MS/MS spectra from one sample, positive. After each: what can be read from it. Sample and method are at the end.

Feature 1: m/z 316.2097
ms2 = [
    (81.069, 94, "C6H9+"),
    (84.079, 90, "C5H10N+"),
    (86.095, 30),
    (87.046, 26),
    (102.090, 1000, "C5H12NO+"),
    (115.038, 102, "C5H7O3+"),
    (123.116, 202, "C9H15+"),
    (124.120, 22),
    (128.106, 120, "C7H14NO+"),
    (129.104, 31),
    (159.112, 31),
    (184.168, 39),
    (203.079, 23),
    (316.210, 180, "C16H30NO5+ precursor")
]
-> C16H30NO5+; most likely C16H29NO5 as [M+H]+. No structure assigned. Likely class: Fatty Acyls. Elutes at 184 s.
Candidates for C16H29NO5 [M+H]+, with the chance of each: COC(=O)CCC(=O)OCCN1C(C)(C)CC(O)CC1(C)C: 0.11; CC1(C)CC(OC(=O)CCCC(=O)O)CC(C)(C)N1CCO (in silico): 0.03; COC(=O)CCC(=O)OC1CC(C)(C)N(CCO)C(C)(C)C1 (in silico): 0.03; none of these: 0.83

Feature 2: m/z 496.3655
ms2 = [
    (97.102, 45, "C7H13+"),
    (105.071, 76, "C8H9+"),
    (111.118, 203, "C8H15+"),
    (119.086, 59, "C9H11+"),
    (123.118, 42, "C9H15+"),
    (133.101, 69, "C10H13+"),
    (161.135, 297, "C12H17+"),
    (162.140, 70),
    (163.148, 57, "C12H19+"),
    (215.181, 75, "C16H23+"),
    (229.196, 239, "C17H25+"),
    (257.229, 1000, "C19H29+"),
    (258.232, 246),
    (329.250, 236),
    (349.236, 51, "C21H33O4+"),
    (493.351, 200),
    (494.356, 77),
    (494.570, 38)
]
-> C28H50NO6+; most likely C28H46O6 as [M+NH4]+. No structure assigned. Likely class: Prenol lipids. Elutes at 488 s.
Candidates for C28H46O6 [M+NH4]+, with the chance of each: CC(C)C1=CC2=CCC3C(C)(C(=O)OCCOCCOCCOCCO)CCCC3(C)C2CC1 (in silico): 0.07; C=CC1(C)CCC2C(=CCC3C(C)(C(=O)OCCOCCOCCOCCO)CCCC23C)C1 (in silico): 0.06; none of these: 0.87

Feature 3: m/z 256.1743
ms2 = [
    (89.059, 1000, "C4H9O2+ (piece *CCOCCO)"),
    (90.063, 30),
    (107.069, 31),
    (133.085, 447, "C6H13O3+ (piece *CCOCCOCCO)"),
    (134.089, 24),
    (151.096, 36),
    (177.112, 86),
    (195.123, 46, "C8H19O5+ (piece *OCCOCCOCCOCCO)"),
    (239.148, 109, "C10H23O6+")
]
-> [M+NH4]+ of C10H22O6: pentaethylene glycol, OCCOCCOCCOCCOCCO. Likely class: Organooxygen compounds. Elutes at 165 s.
Candidates for C10H22O6 [M+NH4]+, with the chance of each: pentaethylene glycol, OCCOCCOCCOCCOCCO: 0.91; none of these: 0.09

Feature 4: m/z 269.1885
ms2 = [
    (128.060, 42),
    (143.086, 93, "C11H11+"),
    (167.087, 32),
    (170.108, 31),
    (171.079, 1000, "C12H11O+"),
    (172.083, 65),
    (183.117, 35),
    (185.130, 37),
    (198.104, 59),
    (209.130, 33),
    (211.110, 103, "C15H15O+"),
    (213.126, 904, "C15H17O+"),
    (214.131, 103),
    (215.143, 66, "C15H19O+"),
    (226.133, 80),
    (227.142, 151, "C16H19O+"),
    (228.143, 38),
    (269.187, 33, "C19H25O+ precursor")
]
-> Ion formula C19H25O+; adduct and structure open. Elutes at 450 s.

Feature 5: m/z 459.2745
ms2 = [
    (87.043, 67, "C4H7O2+"),
    (89.059, 1000, "C4H9O2+ (piece *CCOCCO)"),
    (90.062, 55),
    (107.069, 27),
    (131.069, 24),
    (133.085, 880, "C6H13O3+ (piece *CCOCCOCCO)"),
    (134.088, 75),
    (177.111, 229),
    (221.136, 21)
]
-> [M+H]+ of C20H42O11: decaethylene glycol, OCCOCCOCCOCCOCCOCCOCCOCCOCCOCCO. Likely class: Organooxygen compounds. Elutes at 208 s.
Candidates for C20H42O11 [M+H]+, with the chance of each: decaethylene glycol, OCCOCCOCCOCCOCCOCCOCCOCCOCCOCCO: 0.91; none of these: 0.09

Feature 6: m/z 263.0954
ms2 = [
    (115.020, 63),
    (147.080, 152, "C10H11O+"),
    (149.082, 34),
    (158.073, 34),
    (173.081, 33, "C9H9N4+"),
    (178.028, 43),
    (185.097, 34),
    (191.054, 46),
    (195.061, 36, "C9H11N2OS+"),
    (199.100, 284),
    (222.069, 119, "C10H12N3OS+"),
    (231.070, 50, "C11H11N4S+"),
    (232.079, 360),
    (233.083, 93),
    (234.080, 38),
    (245.082, 62),
    (263.097, 1000, "C12H15N4OS+ precursor")
]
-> Ion formula C12H15N4OS+; adduct and structure open. Elutes at 111 s.

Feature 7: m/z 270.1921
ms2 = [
    (86.095, 101, "C5H12N+"),
    (87.043, 255, "C4H7O2+"),
    (98.059, 335),
    (110.061, 75, "C6H8NO+"),
    (113.108, 62, "C6H13N2+"),
    (138.126, 102, "C9H16N+"),
    (141.103, 134, "C7H13N2O+"),
    (166.126, 130),
    (182.167, 55, "C10H20N3+"),
    (183.149, 727, "C10H19N2O+"),
    (184.150, 79),
    (210.160, 42, "C11H20N3O+"),
    (211.144, 1000, "C11H19N2O2+"),
    (212.148, 167),
    (253.170, 46),
    (270.194, 227, "C12H24N5O2+ precursor")
]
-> C12H24N5O2+; most likely C12H23N5O2 as [M+H]+. No structure assigned. Likely class: Carboxylic acids and derivatives. Elutes at 153 s.
Candidates for C12H23N5O2 [M+H]+, with the chance of each: cyclo(L-Leu-Arg), CC(C)CC1NC(=O)C(CCCNC(=N)N)NC1=O: 0.44; CCC(C)C1NC(=O)C(CCCNC(=N)N)NC1=O (in silico): 0.07; none of these: 0.49

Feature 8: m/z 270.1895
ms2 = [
    (59.049, 36),
    (89.059, 568, "C4H9O2+"),
    (103.074, 1000, "C5H11O2+ (piece *CCOCCOC)"),
    (104.077, 28),
    (133.085, 299, "C6H13O3+"),
    (147.101, 126, "C7H15O3+ (piece *CCOCCOCCOC)"),
    (177.112, 69),
    (209.135, 21),
    (253.164, 96, "C11H25O6+")
]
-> [M+NH4]+ of C11H24O6: 2,5,8,11,14-Pentaoxahexadecan-16-ol, COCCOCCOCCOCCOCCO. Likely class: Organooxygen compounds. Elutes at 186 s.
Candidates for C11H24O6 [M+NH4]+, with the chance of each: 2,5,8,11,14-Pentaoxahexadecan-16-ol, COCCOCCOCCOCCOCCO: 0.95; none of these: 0.05

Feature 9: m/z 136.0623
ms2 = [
    (65.012, 36),
    (92.024, 227, "C4H2N3+"),
    (94.037, 73),
    (119.036, 1000, "C5H3N4+"),
    (120.038, 75),
    (136.062, 645, "C5H6N5+ precursor")
]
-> Ion formula C5H6N5+; adduct and structure open. Likely class: Imidazopyrimidines. Elutes at 22 s.

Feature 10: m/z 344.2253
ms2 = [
    (87.044, 31),
    (89.059, 1000, "C4H9O2+ (piece *CCOCCO)"),
    (90.062, 45),
    (107.069, 25),
    (133.085, 702, "C6H13O3+ (piece *CCOCCOCCO)"),
    (134.089, 41),
    (177.111, 177),
    (239.147, 22),
    (283.174, 29),
    (327.199, 83, "C14H31O8+")
]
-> [M+NH4]+ of C14H30O8: heptaethylene glycol, OCCOCCOCCOCCOCCOCCOCCO. Likely class: Organooxygen compounds. Elutes at 187 s.
Candidates for C14H30O8 [M+NH4]+, with the chance of each: heptaethylene glycol, OCCOCCOCCOCCOCCOCCOCCO: 0.96; none of these: 0.04

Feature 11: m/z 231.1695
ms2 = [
    (70.066, 117, "C4H8N+"),
    (72.081, 1000, "C4H10N+"),
    (73.083, 29),
    (86.095, 293, "C5H12N+"),
    (87.098, 34),
    (90.947, 41),
    (116.070, 410, "C5H10NO2+"),
    (117.073, 45),
    (129.100, 31),
    (132.100, 37),
    (171.080, 27),
    (184.929, 30)
]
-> C11H23N2O3+; most likely C11H22N2O3 as [M+H]+. No structure assigned. Likely class: Carboxylic acids and derivatives. Elutes at 159 s.

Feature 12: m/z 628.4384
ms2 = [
    (97.102, 48, "C7H13+"),
    (111.117, 78, "C8H15+"),
    (119.086, 38),
    (133.087, 101),
    (161.134, 327, "C12H17+"),
    (162.137, 44),
    (175.149, 42, "C13H19+"),
    (177.113, 43),
    (229.196, 145, "C17H25+"),
    (230.198, 36),
    (257.228, 1000, "C19H29+"),
    (258.231, 271),
    (309.281, 77, "C20H37O2+"),
    (327.203, 42, "C14H31O8+"),
    (329.249, 610, "C22H33O2+"),
    (330.251, 150),
    (611.417, 35),
    (628.440, 98, "C34H62NO9+ precursor")
]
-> C34H62NO9+; most likely C34H58O9 as [M+NH4]+. No structure assigned. Likely class: Prenol lipids. Elutes at 481 s.
Candidates for C34H58O9 [M+NH4]+, with the chance of each: CC(C)C1=CC2=CCC3C(C)(C(=O)OCCOCCOCCOCCOCCOCCOCCO)CCCC3(C)C2CC1 (in silico): 0.17; none of these: 0.83

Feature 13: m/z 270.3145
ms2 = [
    (71.086, 61, "C5H11+"),
    (85.100, 107, "C6H13+"),
    (171.079, 41),
    (213.125, 65),
    (270.315, 1000, "C18H40N+ precursor")
]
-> Ion formula C18H40N+; adduct and structure open. Likely class: Organonitrogen compounds. Elutes at 453 s.

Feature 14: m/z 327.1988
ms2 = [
    (87.044, 38),
    (89.059, 1000, "C4H9O2+ (piece *CCOCCO)"),
    (90.063, 25),
    (107.068, 29),
    (133.085, 495, "C6H13O3+ (piece *CCOCCOCCO)"),
    (134.090, 32),
    (177.111, 102)
]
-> [M+H]+ of C14H30O8: heptaethylene glycol, OCCOCCOCCOCCOCCOCCOCCO. Likely class: Organooxygen compounds. Elutes at 187 s.
Candidates for C14H30O8 [M+H]+, with the chance of each: heptaethylene glycol, OCCOCCOCCOCCOCCOCCOCCO: 0.98; none of these: 0.02

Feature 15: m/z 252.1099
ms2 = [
    (99.044, 24),
    (119.034, 29),
    (136.062, 1000, "C5H6N5+"),
    (137.065, 60),
    (148.062, 224, "C6H6N5+"),
    (149.069, 55),
    (154.942, 25),
    (170.916, 38),
    (175.088, 28),
    (176.090, 27),
    (178.919, 29),
    (186.079, 40),
    (188.925, 96),
    (204.090, 72, "C9H10N5O+"),
    (205.928, 25),
    (214.072, 23),
    (232.082, 259),
    (233.092, 39)
]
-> C10H14N5O3+; most likely C10H13N5O3 as [M+H]+. No structure assigned. Elutes at 39 s.
Candidates for C10H13N5O3 [M+H]+, with the chance of each: Oxetanocin A, Nc1ncnc2c1ncn2C1OC(CO)C1CO: 0.14; cordycepin, Nc1ncnc2c1ncn2C1OC(CO)CC1O: 0.04; none of these: 0.82

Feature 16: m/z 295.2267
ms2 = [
    (81.070, 259, "C6H9+"),
    (93.070, 175, "C7H9+"),
    (95.086, 304, "C7H11+"),
    (105.069, 117, "C8H9+"),
    (107.085, 245, "C8H11+"),
    (109.101, 282, "C8H13+"),
    (121.101, 268, "C9H13+"),
    (123.116, 125, "C9H15+"),
    (135.116, 203, "C10H15+"),
    (137.096, 146, "C9H13O+"),
    (139.111, 323, "C9H15O+"),
    (149.132, 178, "C11H17+"),
    (151.112, 523, "C10H15O+"),
    (153.128, 132, "C10H17O+"),
    (165.128, 122, "C11H17O+"),
    (277.216, 529, "C18H29O2+"),
    (278.221, 113),
    (295.227, 1000, "C18H31O3+ precursor")
]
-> Ion formula C18H31O3+; adduct and structure open. Elutes at 468 s.
Candidates for C18H30O3 [M+H]+, with the chance of each: CCCc1oc(CCCCCCCCC(=O)O)c(C)c1C: 0.32; none of these: 0.68

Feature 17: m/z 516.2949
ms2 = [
    (87.043, 208, "C4H7O2+"),
    (89.059, 641, "C4H9O2+"),
    (99.043, 424, "C5H7O2+"),
    (111.043, 342, "C6H7O2+"),
    (125.058, 168, "C7H9O2+"),
    (129.053, 249, "C6H9O3+"),
    (131.069, 111, "C6H11O3+"),
    (133.085, 1000, "C6H13O3+"),
    (137.058, 110, "C8H9O2+"),
    (155.069, 730, "C8H11O3+"),
    (173.079, 194, "C8H13O4+"),
    (177.111, 368),
    (199.095, 160, "C10H15O4+"),
    (217.105, 256, "C10H17O5+"),
    (261.131, 541, "C12H21O6+"),
    (305.157, 207),
    (499.269, 625),
    (500.272, 162)
]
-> C22H46NO12+; most likely C22H42O12 as [M+NH4]+. No structure assigned. Elutes at 204 s.
Candidates for C22H42O12 [M+NH4]+, with the chance of each: OCCOCCOCCOCCOC1COC2C(OCCOCCOCCOCCO)COC12: 0.35; O=C(CCCCC(=O)OCCOCCOCCOCCO)OCCOCCOCCOCCO: 0.16; none of these: 0.49

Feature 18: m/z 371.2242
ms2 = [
    (87.043, 41, "C4H7O2+"),
    (89.059, 1000, "C4H9O2+ (piece *CCOCCO)"),
    (90.062, 62),
    (107.070, 24),
    (133.085, 656, "C6H13O3+ (piece *CCOCCOCCO)"),
    (134.088, 38),
    (177.111, 162)
]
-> [M+H]+ of C16H34O9: Octaethylene glycol, OCCOCCOCCOCCOCCOCCOCCOCCO. Likely class: Organooxygen compounds. Elutes at 194 s.
Candidates for C16H34O9 [M+H]+, with the chance of each: Octaethylene glycol, OCCOCCOCCOCCOCCOCCOCCOCCO: 0.92; none of these: 0.08

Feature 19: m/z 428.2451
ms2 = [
    (83.048, 215, "C5H7O+"),
    (87.043, 617, "C4H7O2+"),
    (89.059, 1000, "C4H9O2+"),
    (99.043, 895, "C5H7O2+"),
    (111.043, 759, "C6H7O2+"),
    (125.059, 279, "C7H9O2+"),
    (129.054, 422, "C6H9O3+"),
    (131.069, 216, "C6H11O3+"),
    (133.085, 888, "C6H13O3+"),
    (137.059, 167, "C8H9O2+"),
    (155.069, 951, "C8H11O3+"),
    (173.080, 296, "C8H13O4+"),
    (177.111, 271),
    (199.095, 184, "C10H15O4+"),
    (217.106, 251, "C10H17O5+"),
    (261.132, 448),
    (411.219, 850, "C18H35O10+"),
    (412.222, 168)
]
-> C18H38NO10+; most likely C18H34O10 as [M+NH4]+. No structure assigned. Elutes at 191 s.

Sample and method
Sample origin: Leptospira
MS platform: maXis
Sample metadata: method: C18 RP-UHPLC, maXis Impact, positive mode; extract: 2.5 mL culture volume extracted; medium: EMJH
Tags: seed grants, leptospira
